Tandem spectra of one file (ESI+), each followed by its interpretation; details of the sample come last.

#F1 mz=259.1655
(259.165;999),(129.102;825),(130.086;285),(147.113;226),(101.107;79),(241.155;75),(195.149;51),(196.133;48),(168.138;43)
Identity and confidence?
Likely formula C12H22N2O4 ([M+H]+, ion C12H23N2O4+). It comes off at 112 s.
Annotated peaks: 101.107 C5H13N2+ | 130.086 C6H12NO2+ | 147.113 C6H15N2O2+ | 168.138 C10H18NO+ loss of C2H5NO3 | 195.149 C11H19N2O+ loss of CH2O2 + H2O | 196.133 C11H18NO2+ loss of CH5NO2 | 241.155 C12H21N2O3+ loss of H2O | 259.165 C12H23N2O4+ (precursor)

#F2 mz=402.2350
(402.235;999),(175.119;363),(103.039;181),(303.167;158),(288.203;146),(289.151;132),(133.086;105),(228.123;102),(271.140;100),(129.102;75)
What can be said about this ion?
Likely formula C17H31N5O6 ([M+H]+, ion C17H32N5O6+). It comes off at 137 s.
Annotated peaks: 103.039 C4H7O3+ | 133.086 C6H13O3+ | 175.119 C6H15N4O2+ | 228.123 C11H18NO4+ | 271.140 C11H19N4O4+ | 288.203 C12H26N5O3+ | 289.151 C11H21N4O5+ | 303.167 C12H23N4O5+ loss of C5H9NO | 402.235 C17H32N5O6+ (precursor)

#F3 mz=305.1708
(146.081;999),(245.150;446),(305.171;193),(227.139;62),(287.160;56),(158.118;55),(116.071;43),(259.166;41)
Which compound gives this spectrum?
Likely formula C13H24N2O6 ([M+H]+, ion C13H25N2O6+). It comes off at 140 s.
Annotated peaks: 116.071 C5H10NO2+ | 146.081 C6H12NO3+ | 158.118 C8H16NO2+ | 227.139 C11H19N2O3+ loss of C2H6O3 | 245.150 C11H21N2O4+ loss of C2H4O2 | 259.166 C12H23N2O4+ loss of CH2O2 | 287.160 C13H23N2O5+ loss of H2O | 305.171 C13H25N2O6+ (precursor)

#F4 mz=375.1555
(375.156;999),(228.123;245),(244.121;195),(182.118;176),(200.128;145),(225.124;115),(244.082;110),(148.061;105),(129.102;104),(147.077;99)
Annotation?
Ion formula probably C19H23N2O6+. It comes off at 144 s.
Annotated peaks: 147.077 C5H11N2O3+ | 148.061 C5H10NO4+ | 182.118 C10H16NO2+ | 200.128 C10H18NO3+ | 225.124 C11H17N2O3+ | 228.123 C11H18NO4+ | 244.082 C10H14NO6+ | 244.121 C14H16N2O2+• | 375.156 C19H23N2O6+ (precursor)

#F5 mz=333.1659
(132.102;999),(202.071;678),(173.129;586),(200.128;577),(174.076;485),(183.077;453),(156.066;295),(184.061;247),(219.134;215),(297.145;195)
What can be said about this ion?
Likely formula C14H24N2O7 ([M+H]+, ion C14H25N2O7+). Class: Carboxylic acids and derivatives. It comes off at 144 s.
Annotated peaks: 132.102 C6H14NO2+ | 156.066 C7H10NO3+ | 173.129 C8H17N2O2+ | 174.076 C7H12NO4+ | 183.077 C8H11N2O3+ | 184.061 C8H10NO4+ | 200.128 C10H18NO3+ | 202.071 C8H12NO5+ | 219.134 C9H19N2O4+ | 297.145 C14H21N2O5+ loss of 2 H2O

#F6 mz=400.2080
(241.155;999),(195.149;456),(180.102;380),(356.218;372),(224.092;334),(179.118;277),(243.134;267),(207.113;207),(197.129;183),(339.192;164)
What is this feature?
C18H30N3O7+ fits the precursor and fragments; [M+H]+ of C18H29N3O7. Structure not assigned. It comes off at 146 s.
Annotated peaks: 179.118 C10H15N2O+ | 180.102 C10H14NO2+ | 195.149 C11H19N2O+ | 197.129 C10H17N2O2+ | 207.113 C11H15N2O2+ | 224.092 C11H14NO4+ | 241.155 C12H21N2O3+ | 243.134 C11H19N2O4+ | 339.192 C17H27N2O5+ loss of CH3NO2 | 356.218 C17H30N3O5+ loss of CO2

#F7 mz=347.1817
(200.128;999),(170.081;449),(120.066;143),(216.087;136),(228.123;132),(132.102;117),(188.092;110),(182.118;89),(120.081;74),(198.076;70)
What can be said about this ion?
Likely formula C15H26N2O7 ([M+H]+, ion C15H27N2O7+). It comes off at 152 s.
Annotated peaks: 132.102 C6H14NO2+ | 170.081 C8H12NO3+ | 182.118 C10H16NO2+ | 188.092 C8H14NO4+ | 198.076 C9H12NO4+ | 200.128 C10H18NO3+ | 216.087 C9H14NO5+ | 228.123 C11H18NO4+

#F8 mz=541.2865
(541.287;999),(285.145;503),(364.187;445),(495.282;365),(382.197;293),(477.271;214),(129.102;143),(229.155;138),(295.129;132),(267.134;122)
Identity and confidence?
Likely formula C25H40N4O9 ([M+H]+, ion C25H41N4O9+). It comes off at 153 s.
Annotated peaks: 229.155 C11H21N2O3+ | 267.134 C13H19N2O4+ | 285.145 C13H21N2O5+ | 295.129 C14H19N2O5+ | 364.187 C18H26N3O5+ | 382.197 C18H28N3O6+ | 477.271 C24H37N4O6+ loss of CH2O2 + H2O | 495.282 C24H39N4O7+ loss of CH2O2 | 541.287 C25H41N4O9+ (precursor)

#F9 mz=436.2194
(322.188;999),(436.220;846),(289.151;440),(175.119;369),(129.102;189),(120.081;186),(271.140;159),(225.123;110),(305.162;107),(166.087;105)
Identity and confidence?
Likely formula C20H29N5O6 ([M+H]+, ion C20H30N5O6+). It comes off at 153 s.
Annotated peaks: 166.087 C9H12NO2+ | 175.119 C6H15N4O2+ | 225.123 C11H17N2O3+ | 271.140 C11H19N4O4+ | 289.151 C11H21N4O5+ | 305.162 C15H21N4O3+ | 322.188 C15H24N5O3+ | 436.220 C20H30N5O6+ (precursor)

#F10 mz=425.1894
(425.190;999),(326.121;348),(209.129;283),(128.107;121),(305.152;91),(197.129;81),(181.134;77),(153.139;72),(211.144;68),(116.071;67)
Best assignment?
Likely formula C18H30N2O8 ([M+Na]+, ion C18H30N2NaO8+). Another ion of the same compound would help confirm this. It comes off at 156 s.
Annotated peaks: 116.071 C5H10NO2+ | 128.107 C7H14NO+ | 153.139 C9H17N2+ | 181.134 C10H17N2O+ | 197.129 C10H17N2O2+ | 209.129 C11H17N2O2+ | 211.144 C11H19N2O2+ | 326.121 C13H21NNaO7+ loss of C5H9NO | 425.190 C18H30N2NaO8+ (precursor)

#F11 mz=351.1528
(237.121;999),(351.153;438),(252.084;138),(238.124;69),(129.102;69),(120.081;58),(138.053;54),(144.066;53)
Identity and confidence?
Likely formula C15H24N2O6 ([M+Na]+, ion C15H24N2NaO6+). It comes off at 156 s.
Annotated peaks: 138.053 C5H9NNaO2+ | 144.066 C6H10NO3+ | 237.121 C10H18N2NaO3+ | 252.084 C10H15NNaO5+ loss of C5H9NO | 351.153 C15H24N2NaO6+ (precursor)

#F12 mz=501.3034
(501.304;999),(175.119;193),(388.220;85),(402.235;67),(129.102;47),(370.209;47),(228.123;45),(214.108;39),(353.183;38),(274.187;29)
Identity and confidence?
Likely formula C22H40N6O7 ([M+H]+, ion C22H41N6O7+). It comes off at 164 s.
Annotated peaks: 175.119 C6H15N4O2+ | 214.108 C10H16NO4+ | 228.123 C11H18NO4+ | 274.187 C11H24N5O3+ | 353.183 C16H25N4O5+ | 370.209 C16H28N5O5+ | 388.220 C16H30N5O6+ | 402.235 C17H32N5O6+ loss of C5H9NO | 501.304 C22H41N6O7+ (precursor)

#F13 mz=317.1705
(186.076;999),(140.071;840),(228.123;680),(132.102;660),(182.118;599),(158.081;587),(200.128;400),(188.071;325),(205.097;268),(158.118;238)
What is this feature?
Likely formula C14H24N2O6 ([M+H]+, ion C14H25N2O6+). It comes off at 166 s.
Annotated peaks: 132.102 C6H14NO2+ | 140.071 C7H10NO2+ | 158.081 C7H12NO3+ | 158.118 C8H16NO2+ | 182.118 C10H16NO2+ | 186.076 C8H12NO4+ | 188.071 C11H10NO2+ | 200.128 C10H18NO3+ | 205.097 C11H13N2O2+ | 228.123 C11H18NO4+ loss of C3H7NO2

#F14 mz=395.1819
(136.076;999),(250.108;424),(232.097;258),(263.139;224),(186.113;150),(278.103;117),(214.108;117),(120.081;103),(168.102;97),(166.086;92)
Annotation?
Likely formula C19H26N2O7 ([M+H]+, ion C19H27N2O7+). Class: Carboxylic acids and derivatives. It comes off at 170 s.
Annotated peaks: 136.076 C8H10NO+ | 166.086 C9H12NO2+ | 168.102 C9H14NO2+ | 186.113 C9H16NO3+ | 214.108 C10H16NO4+ | 232.097 C13H14NO3+ | 250.108 C13H16NO4+ | 263.139 C14H19N2O3+ | 278.103 C14H16NO5+

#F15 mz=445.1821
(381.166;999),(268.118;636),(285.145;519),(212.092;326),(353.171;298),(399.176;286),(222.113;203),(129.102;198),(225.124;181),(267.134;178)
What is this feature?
Likely formula C19H28N2O10 ([M+H]+, ion C19H29N2O10+). It comes off at 171 s.
Annotated peaks: 212.092 C10H14NO4+ | 222.113 C12H16NO3+ | 225.124 C11H17N2O3+ | 267.134 C13H19N2O4+ | 268.118 C13H18NO5+ | 285.145 C13H21N2O5+ | 353.171 C17H25N2O6+ loss of C2H4O4 | 381.166 C18H25N2O7+ loss of CH2O2 + H2O | 399.176 C18H27N2O8+ loss of CH2O2

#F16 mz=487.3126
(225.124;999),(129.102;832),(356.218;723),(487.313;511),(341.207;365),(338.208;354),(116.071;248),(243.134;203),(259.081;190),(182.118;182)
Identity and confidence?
Likely formula C23H42N4O7 ([M+H]+, ion C23H43N4O7+). It comes off at 177 s.
Annotated peaks: 116.071 C5H10NO2+ | 182.118 C10H16NO2+ | 225.124 C11H17N2O3+ | 243.134 C11H19N2O4+ | 259.081 C11H15O7+ | 338.208 C17H28N3O4+ | 341.207 C17H29N2O5+ | 356.218 C17H30N3O5+ | 487.313 C23H43N4O7+ (precursor)

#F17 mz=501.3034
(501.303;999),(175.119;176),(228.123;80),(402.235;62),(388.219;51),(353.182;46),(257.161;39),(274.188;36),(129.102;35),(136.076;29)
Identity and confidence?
Likely formula C22H40N6O7 ([M+H]+, ion C22H41N6O7+). It comes off at 185 s.
Annotated peaks: 136.076 C8H10NO+ | 175.119 C6H15N4O2+ | 228.123 C11H18NO4+ | 257.161 C11H21N4O3+ | 274.188 C11H24N5O3+ | 353.182 C16H25N4O5+ | 388.219 C16H30N5O6+ | 402.235 C17H32N5O6+ loss of C5H9NO | 501.303 C22H41N6O7+ (precursor)

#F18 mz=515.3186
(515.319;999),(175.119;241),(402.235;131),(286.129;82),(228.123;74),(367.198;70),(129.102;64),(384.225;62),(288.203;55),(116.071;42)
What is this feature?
Likely formula C23H42N6O7 ([M+H]+, ion C23H43N6O7+). It comes off at 188 s.
Annotated peaks: 116.071 C5H10NO2+ | 175.119 C6H15N4O2+ | 228.123 C11H18NO4+ | 286.129 C13H20NO6+ | 288.203 C12H26N5O3+ | 367.198 C17H27N4O5+ | 384.225 C17H30N5O5+ | 402.235 C17H32N5O6+ | 515.319 C23H43N6O7+ (precursor)

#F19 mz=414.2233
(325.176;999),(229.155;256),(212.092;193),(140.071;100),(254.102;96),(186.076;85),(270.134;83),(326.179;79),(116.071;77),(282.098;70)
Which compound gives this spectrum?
Likely formula C19H31N3O7 ([M+H]+, ion C19H32N3O7+). It comes off at 190 s.
Annotated peaks: 116.071 C5H10NO2+ | 140.071 C7H10NO2+ | 186.076 C8H12NO4+ | 212.092 C10H14NO4+ | 229.155 C11H21N2O3+ | 254.102 C12H16NO5+ | 270.134 C13H20NO5+ | 282.098 C13H16NO6+ | 325.176 C16H25N2O5+ loss of C3H7NO2

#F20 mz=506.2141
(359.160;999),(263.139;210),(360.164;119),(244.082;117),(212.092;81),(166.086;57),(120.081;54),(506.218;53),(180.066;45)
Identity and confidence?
Likely formula C24H31N3O9 ([M+H]+, ion C24H32N3O9+). It comes off at 197 s.
Annotated peaks: 166.086 C9H12NO2+ | 180.066 C9H10NO3+ | 212.092 C10H14NO4+ | 244.082 C10H14NO6+ | 263.139 C14H19N2O3+ | 359.160 C19H23N2O5+ | 506.218 C24H32N3O9+ (precursor)

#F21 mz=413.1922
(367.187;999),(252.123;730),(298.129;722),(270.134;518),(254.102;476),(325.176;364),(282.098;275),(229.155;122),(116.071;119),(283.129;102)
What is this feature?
Likely formula C19H28N2O8 ([M+H]+, ion C19H29N2O8+). It comes off at 204 s.
Annotated peaks: 116.071 C5H10NO2+ | 229.155 C11H21N2O3+ | 252.123 C13H18NO4+ | 254.102 C12H16NO5+ | 270.134 C13H20NO5+ | 282.098 C13H16NO6+ | 283.129 C13H19N2O5+ | 298.129 C14H20NO6+ | 325.176 C16H25N2O5+ loss of C3H4O3 | 367.187 C18H27N2O6+ loss of CH2O2

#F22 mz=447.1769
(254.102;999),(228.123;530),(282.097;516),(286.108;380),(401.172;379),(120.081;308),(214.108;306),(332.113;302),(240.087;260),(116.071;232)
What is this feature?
Likely formula C22H26N2O8 ([M+H]+, ion C22H27N2O8+). It comes off at 212 s.
Annotated peaks: 116.071 C5H10NO2+ | 214.108 C10H16NO4+ | 228.123 C11H18NO4+ | 240.087 C11H14NO5+ | 254.102 C12H16NO5+ | 282.097 C13H16NO6+ | 286.108 C16H16NO4+ | 332.113 C17H18NO6+ | 401.172 C21H25N2O6+ loss of CH2O2

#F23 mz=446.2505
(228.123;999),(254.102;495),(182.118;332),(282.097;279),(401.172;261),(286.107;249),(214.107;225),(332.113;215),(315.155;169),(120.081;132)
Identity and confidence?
Likely formula C20H35N3O8 ([M+H]+, ion C20H36N3O8+). It comes off at 214 s.
Annotated peaks: 182.118 C10H16NO2+ | 214.107 C10H16NO4+ | 228.123 C11H18NO4+ | 254.102 C12H16NO5+ | 315.155 C14H23N2O6+

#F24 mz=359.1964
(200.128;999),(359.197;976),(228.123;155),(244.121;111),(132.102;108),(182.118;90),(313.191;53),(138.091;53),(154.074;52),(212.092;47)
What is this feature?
Likely formula C20H26N2O4 ([M+H]+, ion C20H27N2O4+). It comes off at 224 s.
Annotated peaks: 132.102 C6H14NO2+ | 138.091 C8H12NO+ | 182.118 C10H16NO2+ | 200.128 C10H18NO3+ | 212.092 C10H14NO4+ | 228.123 C11H18NO4+ | 244.121 C14H16N2O2+• | 313.191 C19H25N2O2+ loss of CH2O2 | 359.197 C20H27N2O4+ (precursor)

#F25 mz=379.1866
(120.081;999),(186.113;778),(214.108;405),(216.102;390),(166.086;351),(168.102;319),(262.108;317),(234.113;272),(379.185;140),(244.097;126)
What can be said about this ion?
Likely formula C19H26N2O6 ([M+H]+, ion C19H27N2O6+). It comes off at 227 s.
Annotated peaks: 166.086 C9H12NO2+ | 168.102 C9H14NO2+ | 186.113 C9H16NO3+ | 214.108 C10H16NO4+ | 216.102 C13H14NO2+ | 234.113 C13H16NO3+ | 244.097 C14H14NO3+ | 262.108 C14H16NO4+ | 379.185 C19H27N2O6+ (precursor)

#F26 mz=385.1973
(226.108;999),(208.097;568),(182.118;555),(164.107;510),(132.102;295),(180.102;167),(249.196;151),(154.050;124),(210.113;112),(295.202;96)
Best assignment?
Likely formula C18H28N2O7 ([M+H]+, ion C18H29N2O7+). It comes off at 241 s.
Annotated peaks: 132.102 C6H14NO2+ | 154.050 C7H8NO3+ | 164.107 C10H14NO+ | 180.102 C10H14NO2+ | 182.118 C10H16NO2+ | 208.097 C11H14NO3+ | 210.113 C11H16NO3+ | 226.108 C11H16NO4+ | 249.196 C15H25N2O+ | 295.202 C16H27N2O3+ loss of C2H2O4

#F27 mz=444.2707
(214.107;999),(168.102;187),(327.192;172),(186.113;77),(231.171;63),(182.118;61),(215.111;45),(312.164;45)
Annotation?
Likely formula C21H37N3O7 ([M+H]+, ion C21H38N3O7+). It comes off at 247 s.
Annotated peaks: 168.102 C9H14NO2+ | 182.118 C10H16NO2+ | 186.113 C9H16NO3+ | 214.107 C10H16NO4+ | 231.171 C11H23N2O3+ | 327.192 C16H27N2O5+

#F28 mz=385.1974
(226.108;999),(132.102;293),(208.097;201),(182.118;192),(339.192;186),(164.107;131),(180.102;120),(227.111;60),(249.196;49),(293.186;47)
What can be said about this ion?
Likely formula C18H28N2O7 ([M+H]+, ion C18H29N2O7+). It comes off at 271 s.
Annotated peaks: 132.102 C6H14NO2+ | 164.107 C10H14NO+ | 180.102 C10H14NO2+ | 182.118 C10H16NO2+ | 208.097 C11H14NO3+ | 226.108 C11H16NO4+ | 249.196 C15H25N2O+ | 293.186 C16H25N2O3+ loss of C2H4O4 | 339.192 C17H27N2O5+ loss of CH2O2

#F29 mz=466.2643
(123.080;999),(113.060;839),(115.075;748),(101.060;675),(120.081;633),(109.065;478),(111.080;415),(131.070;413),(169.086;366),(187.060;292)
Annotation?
Ion formula C21H40NO10+; adduct and structure open. It comes off at 292 s.
Annotated peaks: 101.060 C5H9O2+ | 109.065 C7H9O+ | 111.080 C7H11O+ | 113.060 C6H9O2+ | 115.075 C6H11O2+ | 123.080 C8H11O+ | 131.070 C6H11O3+ | 169.086 C9H13O3+ | 187.060 C8H11O5+

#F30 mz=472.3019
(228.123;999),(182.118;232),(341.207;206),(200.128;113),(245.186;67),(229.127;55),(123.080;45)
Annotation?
Likely formula C23H41N3O7 ([M+H]+, ion C23H42N3O7+). It comes off at 308 s.
Annotated peaks: 123.080 C8H11O+ | 182.118 C10H16NO2+ | 200.128 C10H18NO3+ | 228.123 C11H18NO4+ | 245.186 C12H25N2O3+ | 341.207 C17H29N2O5+

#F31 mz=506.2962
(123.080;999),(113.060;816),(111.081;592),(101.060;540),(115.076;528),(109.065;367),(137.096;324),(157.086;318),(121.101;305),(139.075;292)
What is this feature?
Ion formula C24H44NO10+; adduct and structure open. It comes off at 404 s.
Annotated peaks: 101.060 C5H9O2+ | 109.065 C7H9O+ | 111.081 C7H11O+ | 113.060 C6H9O2+ | 115.076 C6H11O2+ | 121.101 C9H13+ | 123.080 C8H11O+ | 137.096 C9H13O+ | 139.075 C8H11O2+ | 157.086 C8H13O3+

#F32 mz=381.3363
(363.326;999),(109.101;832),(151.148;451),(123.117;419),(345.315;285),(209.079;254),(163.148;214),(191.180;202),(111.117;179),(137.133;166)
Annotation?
Likely formula C24H44O3 ([M+H]+, ion C24H45O3+). It comes off at 498 s.
Annotated peaks: 109.101 C8H13+ | 111.117 C8H15+ | 123.117 C9H15+ | 137.133 C10H17+ | 151.148 C11H19+ | 163.148 C12H19+ | 191.180 C14H23+ | 345.315 C24H41O+ loss of 2 H2O | 363.326 C24H43O2+ loss of H2O

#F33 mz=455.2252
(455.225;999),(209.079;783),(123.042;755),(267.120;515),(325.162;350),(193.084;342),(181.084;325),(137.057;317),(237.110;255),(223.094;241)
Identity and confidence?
Likely formula C21H36O9 ([M+Na]+, ion C21H36NaO9+). It comes off at 644 s.
Annotated peaks: 123.042 C5H8NaO2+ | 137.057 C6H10NaO2+ | 181.084 C8H14NaO3+ | 193.084 C9H14NaO3+ | 209.079 C9H14NaO4+ | 223.094 C10H16NaO4+ | 237.110 C11H18NaO4+ | 267.120 C12H20NaO5+ | 325.162 C15H26NaO6+ | 455.225 C21H36NaO9+ (precursor)

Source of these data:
Sample origin: Variovorax sp. GV051
Mass spectrometer: Q Exactive
Extract: methanol-water (1:1)
Method: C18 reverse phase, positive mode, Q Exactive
Material: culture supernatant
Strain: Variovorax sp. GV051
Medium: R2A
Dataset: Populus trees 153 microbial isolates
